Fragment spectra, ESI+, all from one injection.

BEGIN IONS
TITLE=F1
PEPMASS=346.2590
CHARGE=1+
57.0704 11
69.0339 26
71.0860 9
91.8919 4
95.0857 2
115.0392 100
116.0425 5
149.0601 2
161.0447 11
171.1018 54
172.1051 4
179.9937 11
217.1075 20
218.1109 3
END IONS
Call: Likely formula C18H32O5 ([M+NH4]+, ion C18H36NO5+). Estimated probability 0.98. It comes off at 6.0 min.
Annotated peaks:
57.0704 C4H9+
69.0339 C4H5O+
71.0860 C5H11+
115.0392 C5H7O3+
161.0447 C6H9O5+ loss of C12H27N
171.1018 C9H15O3+ loss of C9H21NO2
217.1075 C10H17O5+ loss of C8H19N

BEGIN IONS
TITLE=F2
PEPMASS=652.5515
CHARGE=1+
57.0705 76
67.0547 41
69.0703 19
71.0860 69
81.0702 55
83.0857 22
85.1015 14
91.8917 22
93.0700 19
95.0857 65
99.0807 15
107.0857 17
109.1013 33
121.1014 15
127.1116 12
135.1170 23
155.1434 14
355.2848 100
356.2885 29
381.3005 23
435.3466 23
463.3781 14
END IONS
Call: triacylglycerol; TG 36:2; C39H70O6; [M+NH4]+. It comes off at 6.3 min.
Annotated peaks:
57.0705 C4H9+
67.0547 C5H7+
69.0703 C5H9+
71.0860 C5H11+
81.0702 C6H9+
83.0857 C6H11+
85.1015 C6H13+
93.0700 C7H9+
95.0857 C7H11+
99.0807 C6H11O+
107.0857 C8H11+
109.1013 C8H13+
121.1014 C9H13+
127.1116 C8H15O+
135.1170 C10H15+
155.1434 C10H19O+
355.2848 C21H39O4+
381.3005 C23H41O4+
435.3466 C27H47O4+
463.3781 C29H51O4+ loss of C10H23NO2

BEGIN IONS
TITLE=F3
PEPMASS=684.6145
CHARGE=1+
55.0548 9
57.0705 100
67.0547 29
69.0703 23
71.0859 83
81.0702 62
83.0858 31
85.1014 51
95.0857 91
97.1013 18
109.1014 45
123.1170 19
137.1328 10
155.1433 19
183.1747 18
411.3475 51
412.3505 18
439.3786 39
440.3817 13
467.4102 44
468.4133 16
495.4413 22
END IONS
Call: [M+NH4]+ of TG 38:0, C41H78O6 (rule-based lipid annotation). It comes off at 6.2 min.
Annotated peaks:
55.0548 C4H7+
57.0705 C4H9+
67.0547 C5H7+
69.0703 C5H9+
71.0859 C5H11+
81.0702 C6H9+
83.0858 C6H11+
85.1014 C6H13+
95.0857 C7H11+
97.1013 C7H13+
109.1014 C8H13+
123.1170 C9H15+
137.1328 C10H17+
155.1433 C10H19O+
183.1747 C12H23O+
411.3475 C25H47O4+
439.3786 C27H51O4+
467.4102 C29H55O4+
495.4413 C31H59O4+ loss of C10H23NO2

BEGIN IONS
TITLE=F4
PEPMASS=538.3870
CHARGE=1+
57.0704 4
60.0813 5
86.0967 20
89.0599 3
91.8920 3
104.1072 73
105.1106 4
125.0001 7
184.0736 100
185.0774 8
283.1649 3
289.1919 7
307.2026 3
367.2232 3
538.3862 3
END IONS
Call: LPC 19:0, C27H56NO7P, [M+H]+; lysophosphatidylcholine by its class-specific fragments. It comes off at 5.7 min.
Annotated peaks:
60.0813 C3H10N+
86.0967 C5H12N+
104.1072 C5H14NO+
125.0001 C2H6O4P+
184.0736 C5H15NO4P+
538.3862 C27H57NO7P+ (precursor)

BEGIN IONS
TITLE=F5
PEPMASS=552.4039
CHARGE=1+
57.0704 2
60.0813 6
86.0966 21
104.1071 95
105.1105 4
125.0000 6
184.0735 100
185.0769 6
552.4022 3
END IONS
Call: Level 3: LPC 20:0 | C28H58NO7P | [M+H]+. It comes off at 6.1 min.
Annotated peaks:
60.0813 C3H10N+
86.0966 C5H12N+
104.1071 C5H14NO+
125.0000 C2H6O4P+
184.0735 C5H15NO4P+
552.4022 C28H59NO7P+ (precursor)

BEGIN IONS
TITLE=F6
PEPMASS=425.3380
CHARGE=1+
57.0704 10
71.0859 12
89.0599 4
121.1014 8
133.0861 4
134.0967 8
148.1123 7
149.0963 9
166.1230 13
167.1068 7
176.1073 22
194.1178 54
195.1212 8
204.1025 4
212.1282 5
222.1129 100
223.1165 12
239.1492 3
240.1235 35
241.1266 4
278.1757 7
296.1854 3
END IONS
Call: Likely formula C24H41NO4 ([M+NH4]+, ion C24H45N2O4+). Estimated probability 0.94. It comes off at 6.4 min.
Annotated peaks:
57.0704 C4H9+
71.0859 C5H11+
121.1014 C9H13+
134.0967 C9H12N+
148.1123 C10H14N+
149.0963 C10H13O+
166.1230 C10H16NO+
167.1068 C10H15O2+
176.1073 C11H14NO+
194.1178 C11H16NO2+
212.1282 C11H18NO3+
222.1129 C12H16NO3+
240.1235 C12H18NO4+ loss of C12H27N

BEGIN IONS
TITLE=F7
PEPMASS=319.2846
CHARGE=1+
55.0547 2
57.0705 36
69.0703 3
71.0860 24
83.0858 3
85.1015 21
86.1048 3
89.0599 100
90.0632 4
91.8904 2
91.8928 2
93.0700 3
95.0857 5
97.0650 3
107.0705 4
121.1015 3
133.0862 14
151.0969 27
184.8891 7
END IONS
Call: [M+H]+ of Triethylene Glycol Monododecyl Ether (C18H38O4); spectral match. CCCCCCCCCCCCOCCOCCOCCO The spectrum does not place double bonds or branches. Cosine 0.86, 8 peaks. It comes off at 5.9 min.
Annotated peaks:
57.0705 C4H9+
71.0860 C5H11+
85.1015 C6H13+
107.0705 C4H11O3+
151.0969 C6H15O4+ loss of C12H24

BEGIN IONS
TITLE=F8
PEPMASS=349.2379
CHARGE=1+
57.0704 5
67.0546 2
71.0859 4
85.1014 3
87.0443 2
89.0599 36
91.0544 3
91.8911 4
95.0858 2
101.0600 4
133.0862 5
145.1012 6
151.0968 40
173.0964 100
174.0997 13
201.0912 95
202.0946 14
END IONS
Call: Likely formula C21H32O4 ([M+H]+, ion C21H33O4+). Estimated probability 0.94. It comes off at 6.3 min.
Annotated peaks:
57.0704 C4H9+
71.0859 C5H11+
145.1012 C11H13+
151.0968 C6H15O4+ loss of C15H18
173.0964 C12H13O+ loss of C9H20O3

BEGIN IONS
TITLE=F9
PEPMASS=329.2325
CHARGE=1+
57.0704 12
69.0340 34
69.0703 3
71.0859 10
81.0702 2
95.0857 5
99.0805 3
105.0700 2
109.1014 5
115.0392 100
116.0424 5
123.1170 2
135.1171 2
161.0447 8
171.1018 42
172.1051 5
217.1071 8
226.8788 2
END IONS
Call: Likely formula C18H32O5 ([M+H]+, ion C18H33O5+). Estimated probability 0.93. It comes off at 6.0 min.
Annotated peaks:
57.0704 C4H9+
69.0340 C4H5O+
71.0859 C5H11+
95.0857 C7H11+
109.1014 C8H13+
115.0392 C5H7O3+
161.0447 C6H9O5+ loss of C12H24
171.1018 C9H15O3+ loss of C9H18O2
217.1071 C10H17O5+ loss of C8H16

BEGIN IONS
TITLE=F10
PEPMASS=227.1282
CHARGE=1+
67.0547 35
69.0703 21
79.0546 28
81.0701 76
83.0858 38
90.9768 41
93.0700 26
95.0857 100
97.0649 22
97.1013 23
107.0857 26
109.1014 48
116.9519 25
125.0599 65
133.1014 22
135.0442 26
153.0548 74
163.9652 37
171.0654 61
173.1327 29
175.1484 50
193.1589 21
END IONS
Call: Composition C12H19O4+; not identified further. Estimated probability 1.00. It comes off at 6.6 min.
Annotated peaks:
67.0547 C5H7+ loss of C7H12O4
69.0703 C5H9+ loss of C7H10O4
79.0546 C6H7+ loss of C6H12O4
81.0701 C6H9+ loss of C6H10O4
83.0858 C6H11+ loss of C6H8O4
93.0700 C7H9+ loss of C5H10O4
95.0857 C7H11+ loss of C5H8O4
97.0649 C6H9O+ loss of C6H10O3
97.1013 C7H13+ loss of C5H6O4
107.0857 C8H11+ loss of C4H8O4
109.1014 C8H13+ loss of C4H6O4
125.0599 C7H9O2+ loss of C5H10O2
133.1014 C10H13+ loss of C2H6O4
153.0548 C8H9O3+ loss of C4H10O
171.0654 C8H11O4+ loss of C4H8

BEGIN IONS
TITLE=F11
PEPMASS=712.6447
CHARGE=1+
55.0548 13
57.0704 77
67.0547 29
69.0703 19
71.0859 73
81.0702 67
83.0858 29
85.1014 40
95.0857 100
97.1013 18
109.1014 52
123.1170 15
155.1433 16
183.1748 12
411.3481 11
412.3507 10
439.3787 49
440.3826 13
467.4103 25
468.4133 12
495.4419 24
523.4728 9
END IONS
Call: Lipid: TG 40:0 (C43H82O6, [M+NH4]+). It comes off at 6.0 min.
Annotated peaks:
55.0548 C4H7+
57.0704 C4H9+
67.0547 C5H7+
69.0703 C5H9+
71.0859 C5H11+
81.0702 C6H9+
83.0858 C6H11+
85.1014 C6H13+
95.0857 C7H11+
97.1013 C7H13+
109.1014 C8H13+
123.1170 C9H15+
155.1433 C10H19O+
183.1748 C12H23O+
411.3481 C25H47O4+
439.3787 C27H51O4+
467.4103 C29H55O4+
495.4419 C31H59O4+
523.4728 C33H63O4+ loss of C10H23NO2

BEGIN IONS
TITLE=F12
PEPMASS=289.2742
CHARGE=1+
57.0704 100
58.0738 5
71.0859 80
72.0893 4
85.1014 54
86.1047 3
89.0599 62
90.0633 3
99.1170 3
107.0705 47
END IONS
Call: Likely formula C17H36O3 ([M+H]+, ion C17H37O3+). Estimated probability 1.00. It comes off at 6.0 min.
Annotated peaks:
57.0704 C4H9+
71.0859 C5H11+
85.1014 C6H13+
107.0705 C4H11O3+ loss of C13H26
Possible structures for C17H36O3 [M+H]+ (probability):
2-(2-tridecoxyethoxy)ethanol, CCCCCCCCCCCCCOCCOCCO: 0.27
something else: 0.73

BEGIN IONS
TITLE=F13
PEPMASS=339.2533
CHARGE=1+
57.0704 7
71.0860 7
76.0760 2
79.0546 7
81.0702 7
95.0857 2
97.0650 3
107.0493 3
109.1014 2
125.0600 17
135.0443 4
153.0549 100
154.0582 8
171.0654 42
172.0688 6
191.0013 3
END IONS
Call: Likely formula C20H34O4 ([M+H]+, ion C20H35O4+). Estimated probability 0.95. It comes off at 6.5 min.
Annotated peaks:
57.0704 C4H9+
71.0860 C5H11+
79.0546 C6H7+
81.0702 C6H9+
125.0600 C7H9O2+
135.0443 C8H7O2+
153.0549 C8H9O3+ loss of C12H26O
171.0654 C8H11O4+ loss of C12H24

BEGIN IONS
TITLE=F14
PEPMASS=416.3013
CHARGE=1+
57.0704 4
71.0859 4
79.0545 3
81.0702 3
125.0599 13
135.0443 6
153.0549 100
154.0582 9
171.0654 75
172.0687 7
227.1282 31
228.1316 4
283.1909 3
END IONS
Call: Composition C22H42NO6+; not identified further. Estimated probability 0.94. It comes off at 6.2 min.
Annotated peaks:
125.0599 C7H9O2+
135.0443 C8H7O2+
153.0549 C8H9O3+
171.0654 C8H11O4+
227.1282 C12H19O4+ loss of C10H23NO2

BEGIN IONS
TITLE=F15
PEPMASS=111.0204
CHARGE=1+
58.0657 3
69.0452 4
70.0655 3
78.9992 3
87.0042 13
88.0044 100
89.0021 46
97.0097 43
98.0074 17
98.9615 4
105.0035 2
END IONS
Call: Unknown. It comes off at 5.8 min.

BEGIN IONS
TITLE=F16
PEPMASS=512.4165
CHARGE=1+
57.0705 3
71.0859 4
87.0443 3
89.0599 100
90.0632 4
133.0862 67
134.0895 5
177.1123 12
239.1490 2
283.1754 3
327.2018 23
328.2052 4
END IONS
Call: Likely formula C26H54O8 ([M+NH4]+, ion C26H58NO8+). Likely class: Organooxygen compounds. Estimated probability 0.96. It comes off at 5.7 min.
Annotated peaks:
89.0599 C4H9O2+
133.0862 C6H13O3+
177.1123 C8H17O4+
327.2018 C14H31O8+ loss of C12H27N
Possible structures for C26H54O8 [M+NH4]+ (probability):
Dodecylheptaglycol, CCCCCCCCCCCCOCCOCCOCCOCCOCCOCCOCCO: 0.30
CCCCCCCCCCC(C)OCCOCCOCCOCCOCCOCCOCCO (in silico): 0.05
something else: 0.65

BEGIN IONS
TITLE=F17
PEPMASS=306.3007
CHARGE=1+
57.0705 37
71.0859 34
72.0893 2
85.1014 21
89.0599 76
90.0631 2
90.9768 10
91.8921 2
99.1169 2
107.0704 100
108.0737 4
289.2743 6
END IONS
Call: Likely formula C17H36O3 ([M+NH4]+, ion C17H40NO3+). Estimated probability 0.98. It comes off at 6.1 min.
Annotated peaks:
57.0705 C4H9+
71.0859 C5H11+
85.1014 C6H13+
107.0704 C4H11O3+ loss of C13H29N
289.2743 C17H37O3+ loss of NH3
Possible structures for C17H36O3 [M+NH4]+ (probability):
2-(2-tridecoxyethoxy)ethanol, CCCCCCCCCCCCCOCCOCCO: 0.17
something else: 0.83

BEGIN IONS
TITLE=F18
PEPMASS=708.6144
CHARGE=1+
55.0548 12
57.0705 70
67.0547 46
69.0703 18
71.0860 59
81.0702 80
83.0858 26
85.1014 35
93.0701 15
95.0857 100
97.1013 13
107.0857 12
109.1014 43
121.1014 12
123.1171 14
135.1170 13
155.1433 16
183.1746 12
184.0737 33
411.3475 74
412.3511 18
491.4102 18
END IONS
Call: Level 3: TG 40:2 | C43H78O6 | [M+NH4]+. It comes off at 6.1 min.
Annotated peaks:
55.0548 C4H7+
57.0705 C4H9+
67.0547 C5H7+
69.0703 C5H9+
71.0860 C5H11+
81.0702 C6H9+
83.0858 C6H11+
85.1014 C6H13+
93.0701 C7H9+
95.0857 C7H11+
97.1013 C7H13+
107.0857 C8H11+
109.1014 C8H13+
121.1014 C9H13+
123.1171 C9H15+
135.1170 C10H15+
155.1433 C10H19O+
183.1746 C12H23O+
411.3475 C25H47O4+
491.4102 C31H55O4+

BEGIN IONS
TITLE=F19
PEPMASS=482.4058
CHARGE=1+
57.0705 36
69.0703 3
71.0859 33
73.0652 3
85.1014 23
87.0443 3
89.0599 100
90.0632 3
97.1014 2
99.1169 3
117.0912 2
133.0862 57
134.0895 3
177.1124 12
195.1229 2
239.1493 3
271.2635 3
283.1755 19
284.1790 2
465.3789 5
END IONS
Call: Likely formula C25H52O7 ([M+NH4]+, ion C25H56NO7+). Estimated probability 1.00. It comes off at 5.9 min.
Annotated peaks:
57.0705 C4H9+
71.0859 C5H11+
85.1014 C6H13+
283.1755 C12H27O7+ loss of C13H29N
465.3789 C25H53O7+ loss of NH3
Possible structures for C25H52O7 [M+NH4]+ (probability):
CCCCCCCCCCCCCOCCOCCOCCOCCOCCOCCO: 0.30
CC(C)CCCCCCCCCCOCCOCCOCCOCCOCCOCCO: 0.11
something else: 0.59

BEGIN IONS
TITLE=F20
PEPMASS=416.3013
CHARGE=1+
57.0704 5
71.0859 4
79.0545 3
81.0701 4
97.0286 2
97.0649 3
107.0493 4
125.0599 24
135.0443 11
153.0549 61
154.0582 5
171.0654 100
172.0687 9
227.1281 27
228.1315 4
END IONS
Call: Composition C22H42NO6+; not identified further. Estimated probability 0.94. It comes off at 6.6 min.
Annotated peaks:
57.0704 C4H9+
71.0859 C5H11+
125.0599 C7H9O2+
135.0443 C8H7O2+
153.0549 C8H9O3+
171.0654 C8H11O4+
227.1281 C12H19O4+ loss of C10H23NO2

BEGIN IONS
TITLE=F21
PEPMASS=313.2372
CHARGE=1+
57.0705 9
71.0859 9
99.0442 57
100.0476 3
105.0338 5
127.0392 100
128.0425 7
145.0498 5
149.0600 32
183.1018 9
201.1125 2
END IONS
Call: Likely formula C18H32O4 ([M+H]+, ion C18H33O4+). Estimated probability 0.91. It comes off at 6.5 min.
Annotated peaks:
57.0705 C4H9+
71.0859 C5H11+
99.0442 C5H7O2+
105.0338 C7H5O+
127.0392 C6H7O3+ loss of C12H26O
145.0498 C6H9O4+ loss of C12H24
149.0600 C9H9O2+ loss of C9H24O2
183.1018 C10H15O3+ loss of C8H18O

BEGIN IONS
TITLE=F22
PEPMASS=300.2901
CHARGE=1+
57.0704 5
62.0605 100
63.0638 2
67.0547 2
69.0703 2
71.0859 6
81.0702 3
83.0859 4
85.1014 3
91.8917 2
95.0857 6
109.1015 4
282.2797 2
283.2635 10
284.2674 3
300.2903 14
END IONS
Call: Putatively Palmitoylethanolamide (C18H37NO2, [M+H]+): CCCCCCCCCCCCCCCC(=O)NCCO Branching and double-bond position are not determined by this spectrum. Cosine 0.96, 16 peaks. It comes off at 5.9 min.
Annotated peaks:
57.0704 C4H9+
62.0605 C2H8NO+
69.0703 C5H9+
71.0859 C5H11+
81.0702 C6H9+
83.0859 C6H11+
85.1014 C6H13+
95.0857 C7H11+
109.1015 C8H13+ loss of C10H25NO2
282.2797 C18H36NO+ loss of H2O
283.2635 C18H35O2+ loss of NH3
300.2903 C18H38NO2+ (precursor)

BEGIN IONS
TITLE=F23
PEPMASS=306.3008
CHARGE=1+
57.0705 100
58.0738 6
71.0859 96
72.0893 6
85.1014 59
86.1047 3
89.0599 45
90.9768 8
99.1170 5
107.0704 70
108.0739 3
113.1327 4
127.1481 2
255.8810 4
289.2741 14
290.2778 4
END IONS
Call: Likely formula C17H36O3 ([M+NH4]+, ion C17H40NO3+). Estimated probability 0.98. It comes off at 5.8 min.
Annotated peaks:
57.0705 C4H9+
71.0859 C5H11+
85.1014 C6H13+
99.1170 C7H15+
107.0704 C4H11O3+ loss of C13H29N
113.1327 C8H17+ loss of C9H23NO3
289.2741 C17H37O3+ loss of NH3
Possible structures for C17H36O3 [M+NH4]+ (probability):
2-(2-tridecoxyethoxy)ethanol, CCCCCCCCCCCCCOCCOCCO: 0.17
something else: 0.83

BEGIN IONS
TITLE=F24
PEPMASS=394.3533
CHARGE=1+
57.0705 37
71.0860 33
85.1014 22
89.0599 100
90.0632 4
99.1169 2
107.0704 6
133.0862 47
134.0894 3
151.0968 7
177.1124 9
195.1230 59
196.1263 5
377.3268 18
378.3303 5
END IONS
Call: Likely formula C21H44O5 ([M+NH4]+, ion C21H48NO5+). Likely class: Organooxygen compounds. Estimated probability 0.99. It comes off at 6.0 min.
Annotated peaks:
57.0705 C4H9+
71.0860 C5H11+
85.1014 C6H13+
107.0704 C4H11O3+
151.0968 C6H15O4+
195.1230 C8H19O5+ loss of C13H29N
377.3268 C21H45O5+ loss of NH3
Possible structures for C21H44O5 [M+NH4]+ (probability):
2-[2-[2-(2-tridecoxyethoxy)ethoxy]ethoxy]ethanol, CCCCCCCCCCCCCOCCOCCOCCOCCO: 0.30
2-[2-[2-[2-(11-methyldodecoxy)ethoxy]ethoxy]ethoxy]ethanol, CC(C)CCCCCCCCCCOCCOCCOCCOCCO: 0.05
something else: 0.65

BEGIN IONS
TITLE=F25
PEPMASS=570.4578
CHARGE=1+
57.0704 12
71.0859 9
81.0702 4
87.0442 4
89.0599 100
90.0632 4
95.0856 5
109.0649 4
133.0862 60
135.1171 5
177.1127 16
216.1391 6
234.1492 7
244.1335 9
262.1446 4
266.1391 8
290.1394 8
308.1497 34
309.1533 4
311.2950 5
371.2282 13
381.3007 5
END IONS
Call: Likely formula C29H60O9 ([M+NH4]+, ion C29H64NO9+). Estimated probability 0.96. It comes off at 6.0 min.
Annotated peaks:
57.0704 C4H9+
71.0859 C5H11+
89.0599 C4H9O2+
95.0856 C7H11+
133.0862 C6H13O3+
135.1171 C10H15+
177.1127 C8H17O4+
216.1391 C14H18NO+
234.1492 C14H20NO2+
311.2950 C20H39O2+
371.2282 C16H35O9+ loss of C13H29N
Possible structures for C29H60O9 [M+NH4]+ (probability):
CCCCCCCCCCCCCOCCOCCOCCOCCOCCOCCOCCOCCO: 0.11
CCCCCCCCCCCC(C)OCCOCCOCCOCCOCCOCCOCCOCCO: 0.08
something else: 0.81

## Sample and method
Sample origin: Mus musculus
Instrument: Q Exactive
Method: C18 positive mode DDA Q Exactive
Dataset: Maternal Infant Mouse Antibiotics
Tags: antibiotics, milk
Accession: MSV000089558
